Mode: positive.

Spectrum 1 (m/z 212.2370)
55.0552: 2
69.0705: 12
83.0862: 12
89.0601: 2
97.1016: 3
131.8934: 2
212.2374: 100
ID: Assigned ions: 97.1016 C7H13+, 83.0862 C6H11+, 69.0705 C5H9+. Ion formula C14H30N+; adduct and structure open. Eluted at 15.8 min.

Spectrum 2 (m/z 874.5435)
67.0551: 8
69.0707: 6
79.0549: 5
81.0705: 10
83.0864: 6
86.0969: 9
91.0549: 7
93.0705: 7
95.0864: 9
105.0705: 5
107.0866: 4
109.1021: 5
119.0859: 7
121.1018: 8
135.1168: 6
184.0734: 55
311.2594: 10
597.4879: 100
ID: Lipid: PI 36:5 (C45H77O13P, [M+NH4]+). Eluted at 15.8 min.

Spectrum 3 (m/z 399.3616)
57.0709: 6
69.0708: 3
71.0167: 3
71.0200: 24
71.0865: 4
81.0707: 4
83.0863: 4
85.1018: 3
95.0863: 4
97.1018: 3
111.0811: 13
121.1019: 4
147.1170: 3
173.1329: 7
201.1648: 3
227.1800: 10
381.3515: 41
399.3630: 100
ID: Assigned ions: 381.3515 C28H45+, 227.1800 C17H23+, 111.0811 C7H11O+. Ion formula C28H47O+; adduct and structure open. Likely class: Steroids and steroid derivatives. Eluted at 15.8 min.
Possible structures for C28H46O [M+H]+ (probability): 22-Dihydroergocalciferol, C=C1CCC(O)CC1=CC=C1CCCC2(C)C1CCC2C(C)CCC(C)C(C)C (8%) | 4alpha-methyl-5alpha-cholest-7-en-3-one, CC(C)CCCC(C)C1CCC2C3=CCC4C(C)C(=O)CCC4(C)C3CCC21C (6%) | ergosta-5,7-dien-3betabeta-ol, CC(C)C(C)CCC(C)C1CCC2C3=CC=C4CC(O)CCC4(C)C3CCC21C (6%) | something else (80%)

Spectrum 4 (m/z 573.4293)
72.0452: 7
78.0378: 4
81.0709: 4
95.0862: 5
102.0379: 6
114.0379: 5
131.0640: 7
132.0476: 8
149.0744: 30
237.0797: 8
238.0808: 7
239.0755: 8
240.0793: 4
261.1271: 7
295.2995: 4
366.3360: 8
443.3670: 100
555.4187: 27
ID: Fragment formulas: 443.3670 C25H51N2O2S+, 237.0797 C9H17O5S+, 149.0744 C5H13N2OS+, 132.0476 C5H10NOS+. Likely formula C31H60N2O5S ([M+H]+, ion C31H61N2O5S+). Likely class: Fatty Acyls. Eluted at 15.8 min.
Possible structures for C31H60N2O5S [M+H]+ (probability): CCCCCCCCCCCCCCCCCCCC(=O)SCCNC(=O)CCNC(=O)C(O)C(C)(C)CO (in silico) (21%) | something else (79%)

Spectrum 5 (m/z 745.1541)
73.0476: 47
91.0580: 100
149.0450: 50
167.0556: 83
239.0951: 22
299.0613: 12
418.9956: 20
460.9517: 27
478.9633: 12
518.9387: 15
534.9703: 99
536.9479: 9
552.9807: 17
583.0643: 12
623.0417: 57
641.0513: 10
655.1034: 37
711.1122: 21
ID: Level 4: C26H30FN8O15S+. Eluted at 15.8 min.

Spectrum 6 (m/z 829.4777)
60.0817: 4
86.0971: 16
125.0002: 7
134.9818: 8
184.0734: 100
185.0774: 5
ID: Unknown. Eluted at 15.8 min.

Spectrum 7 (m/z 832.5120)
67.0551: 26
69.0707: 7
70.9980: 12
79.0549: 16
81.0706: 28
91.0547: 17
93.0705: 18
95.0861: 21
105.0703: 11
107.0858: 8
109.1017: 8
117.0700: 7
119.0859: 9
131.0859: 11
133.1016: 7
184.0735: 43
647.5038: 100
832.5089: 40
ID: [M+H]+ of PS 40:8, C46H74NO10P (rule-based lipid annotation). Eluted at 15.8 min.

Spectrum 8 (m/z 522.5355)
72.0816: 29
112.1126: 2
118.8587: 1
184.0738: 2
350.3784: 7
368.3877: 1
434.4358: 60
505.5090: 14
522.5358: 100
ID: Formula C33H67N3O ([M+H]+), rings plus double bonds: 2. No structure assigned. Eluted at 15.8 min.

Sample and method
Sample origin: Mus musculus
Mass spectrometer: Q Exactive
Preparation in this study: Mouse whole brain chloroform lipid extract diluted 3x; reverse phase LC, Q Exactive, positive electrospray, MS/MS with inclusion list at several collision energies.
Sample metadata: method: reverse phase LC, Q Exactive, positive mode; extract: chloroform lipid extract, 3x diluted; material: whole brain; genotype: wild type
Dataset: MetaboLights MTBLS378 - GNPS FDR-controlled metabolite annotation for high-resolution imaging mass spectrometry imaging MS (LC-MS assay)
